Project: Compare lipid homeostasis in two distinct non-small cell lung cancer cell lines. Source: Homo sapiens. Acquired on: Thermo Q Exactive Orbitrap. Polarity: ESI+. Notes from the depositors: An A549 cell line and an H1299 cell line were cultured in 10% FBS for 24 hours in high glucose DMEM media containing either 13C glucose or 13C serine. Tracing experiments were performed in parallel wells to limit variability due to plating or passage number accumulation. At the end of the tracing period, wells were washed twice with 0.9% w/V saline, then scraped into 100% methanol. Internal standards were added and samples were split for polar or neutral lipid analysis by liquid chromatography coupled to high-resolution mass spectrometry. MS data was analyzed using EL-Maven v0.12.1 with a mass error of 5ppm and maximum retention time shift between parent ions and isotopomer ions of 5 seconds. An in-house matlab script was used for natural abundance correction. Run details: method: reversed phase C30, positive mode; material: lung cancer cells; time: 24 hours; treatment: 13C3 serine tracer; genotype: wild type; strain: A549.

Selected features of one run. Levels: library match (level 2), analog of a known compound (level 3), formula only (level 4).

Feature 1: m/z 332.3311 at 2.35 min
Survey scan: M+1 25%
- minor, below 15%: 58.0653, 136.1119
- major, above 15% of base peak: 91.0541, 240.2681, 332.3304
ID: Composition C23H42N+; not identified further.
Fragment ions: 58.0653 C3H8N+; 91.0541 C7H7+; 136.1119 C9H14N+; 240.2681 C16H34N+; 332.3304 precursor

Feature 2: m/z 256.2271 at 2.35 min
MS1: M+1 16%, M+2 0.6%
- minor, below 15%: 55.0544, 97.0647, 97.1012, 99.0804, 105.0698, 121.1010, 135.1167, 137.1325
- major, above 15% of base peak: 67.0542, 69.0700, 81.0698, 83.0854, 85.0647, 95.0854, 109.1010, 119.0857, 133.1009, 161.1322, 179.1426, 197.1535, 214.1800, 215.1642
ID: Formula only (level 4): ion C15H30NO2+; adduct uncertain.
Fragment ions: 55.0544 C4H7+; 67.0542 C5H7+; 69.0700 C5H9+; 81.0698 C6H9+; 83.0854 C6H11+; 85.0647 C5H9O+; 95.0854 C7H11+; 97.0647 C6H9O+; 97.1012 C7H13+; 99.0804 C6H11O+; 105.0698 C8H9+; 109.1010 C8H13+; 119.0857 C9H11+; 121.1010 C9H13+; 133.1009 C10H13+; 135.1167 C10H15+; 137.1325 C10H17+; 161.1322 C12H17+; 179.1426 C12H19O+; 197.1535 C12H21O2+; 214.1800 C12H24NO2+

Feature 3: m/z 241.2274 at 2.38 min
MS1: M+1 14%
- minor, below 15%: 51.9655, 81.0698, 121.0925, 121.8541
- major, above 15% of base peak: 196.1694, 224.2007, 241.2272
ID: Composition C14H29N2O+; not identified further.
Fragment ions: 81.0698 C6H9+; 196.1694 C12H22NO+; 224.2007 C14H26NO+; 241.2272 precursor

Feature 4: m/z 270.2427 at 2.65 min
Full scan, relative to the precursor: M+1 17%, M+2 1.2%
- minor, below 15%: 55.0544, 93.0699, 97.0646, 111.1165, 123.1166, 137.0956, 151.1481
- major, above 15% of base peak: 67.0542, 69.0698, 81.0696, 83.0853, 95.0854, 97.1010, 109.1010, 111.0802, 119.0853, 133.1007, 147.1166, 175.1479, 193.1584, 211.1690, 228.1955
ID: Composition C16H32NO2+; not identified further.
Fragment ions: 55.0544 C4H7+; 67.0542 C5H7+; 69.0698 C5H9+; 81.0696 C6H9+; 83.0853 C6H11+; 93.0699 C7H9+; 95.0854 C7H11+; 97.0646 C6H9O+; 97.1010 C7H13+; 109.1010 C8H13+; 111.0802 C7H11O+; 111.1165 C8H15+; 119.0853 C9H11+; 123.1166 C9H15+; 133.1007 C10H13+; 137.0956 C9H13O+; 147.1166 C11H15+; 151.1481 C11H19+; 175.1479 C13H19+; 193.1584 C13H21O+; 211.1690 C13H23O2+; 228.1955 C13H26NO2+

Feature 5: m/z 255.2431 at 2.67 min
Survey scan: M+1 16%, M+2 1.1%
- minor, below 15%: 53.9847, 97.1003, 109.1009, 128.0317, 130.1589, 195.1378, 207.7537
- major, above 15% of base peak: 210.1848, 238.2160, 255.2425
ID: Best ion formula, uncertain: C15H31N2O+.
Fragment ions: 130.1589 C8H20N+; 210.1848 C13H24NO+; 238.2160 C15H28NO+; 255.2425 precursor

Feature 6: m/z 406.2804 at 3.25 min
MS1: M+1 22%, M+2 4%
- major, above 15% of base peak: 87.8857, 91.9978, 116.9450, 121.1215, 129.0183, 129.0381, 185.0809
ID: Not annotated.

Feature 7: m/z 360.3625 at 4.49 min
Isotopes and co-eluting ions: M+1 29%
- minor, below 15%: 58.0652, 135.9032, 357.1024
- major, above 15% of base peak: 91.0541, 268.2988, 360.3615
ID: Cetalkonium, CCCCCCCCCCCCCCCC[N+](C)(C)Cc1ccccc1 or a close isomer (C25H46N, [M]+). Class: Benzene and substituted derivatives.
Fragment ions: 58.0652 C3H8N+; 91.0541 C7H7+; 268.2988 C18H38N+; 360.3615 precursor
Structure candidates for C25H46N [M]+, most likely first: Cetalkonium, CCCCCCCCCCCCCCCC[N+](C)(C)Cc1ccccc1 97%; none of these 3%

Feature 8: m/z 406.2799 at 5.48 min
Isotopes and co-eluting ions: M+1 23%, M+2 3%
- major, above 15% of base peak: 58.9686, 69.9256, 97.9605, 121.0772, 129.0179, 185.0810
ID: No annotation.

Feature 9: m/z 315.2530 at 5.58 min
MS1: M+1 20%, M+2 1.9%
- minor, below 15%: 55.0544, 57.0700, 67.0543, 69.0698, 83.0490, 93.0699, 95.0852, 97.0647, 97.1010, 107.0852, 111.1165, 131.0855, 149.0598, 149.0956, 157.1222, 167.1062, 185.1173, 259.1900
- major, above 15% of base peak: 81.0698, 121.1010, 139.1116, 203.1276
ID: Level 2: Dibutyl sebacate | C18H34O4 | [M+H]+ | CCCCOC(=O)CCCCCCCCC(=O)OCCCC.
Fragment ions: 55.0544 C4H7+; 57.0700 C4H9+ from *CCCC; 67.0543 C5H7+; 69.0698 C5H9+; 81.0698 C6H9+; 83.0490 C5H7O+; 93.0699 C7H9+; 95.0852 C7H11+; 97.0647 C6H9O+; 97.1010 C7H13+; 107.0852 C8H11+; 111.1165 C8H15+; 121.1010 C9H13+; 131.0855 C10H11+; 139.1116 C9H15O+; 149.0956 C10H13O+; 157.1222 C9H17O2+ from *CCCCC(=O)OCCCC; 167.1062 C10H15O2+; 185.1173 C10H17O3+; 203.1276 C10H19O4+; 259.1900 C14H27O4+ from *OC(=O)CCCCCCCCC(=O)OCCCC

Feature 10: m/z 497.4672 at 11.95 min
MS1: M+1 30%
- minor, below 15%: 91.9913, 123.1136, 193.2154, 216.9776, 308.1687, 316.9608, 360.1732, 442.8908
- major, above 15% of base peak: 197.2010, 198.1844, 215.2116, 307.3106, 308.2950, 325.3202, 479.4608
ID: Ion C30H61N2O3+, likely [M+H]+ of C30H60N2O3; structure open. Class: Fatty Acyls.
Fragment ions: 197.2010 C12H25N2+; 198.1844 C12H24NO+; 215.2116 C12H27N2O+; 307.3106 C20H39N2+; 308.2950 C20H38NO+; 325.3202 C20H41N2O+
Structure candidates for C30H60N2O3 [M+H]+, most likely first: N-[2-(decanoylamino)ethyl]-12-hydroxyoctadecanamide, CCCCCCCCCC(=O)NCCNC(=O)CCCCCCCCCCC(O)CCCCCC 48%; none of these 52%

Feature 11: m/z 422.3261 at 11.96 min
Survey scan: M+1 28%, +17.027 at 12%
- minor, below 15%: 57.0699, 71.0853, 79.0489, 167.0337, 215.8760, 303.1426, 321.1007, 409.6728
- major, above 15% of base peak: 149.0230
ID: Ion C25H44NO4+, likely [M+NH4]+ of C25H40O4; structure open.
Fragment ions: 57.0699 C4H9+; 71.0853 C5H11+; 149.0230 C8H5O3+; 167.0337 C8H7O4+

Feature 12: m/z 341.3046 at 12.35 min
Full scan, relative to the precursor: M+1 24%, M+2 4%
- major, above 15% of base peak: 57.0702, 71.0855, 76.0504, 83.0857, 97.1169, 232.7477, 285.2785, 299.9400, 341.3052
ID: Composition C21H41O3+; not identified further.
Fragment ions: 57.0702 C4H9+; 71.0855 C5H11+; 83.0857 C6H11+; 285.2785 C18H37O2+; 341.3052 precursor
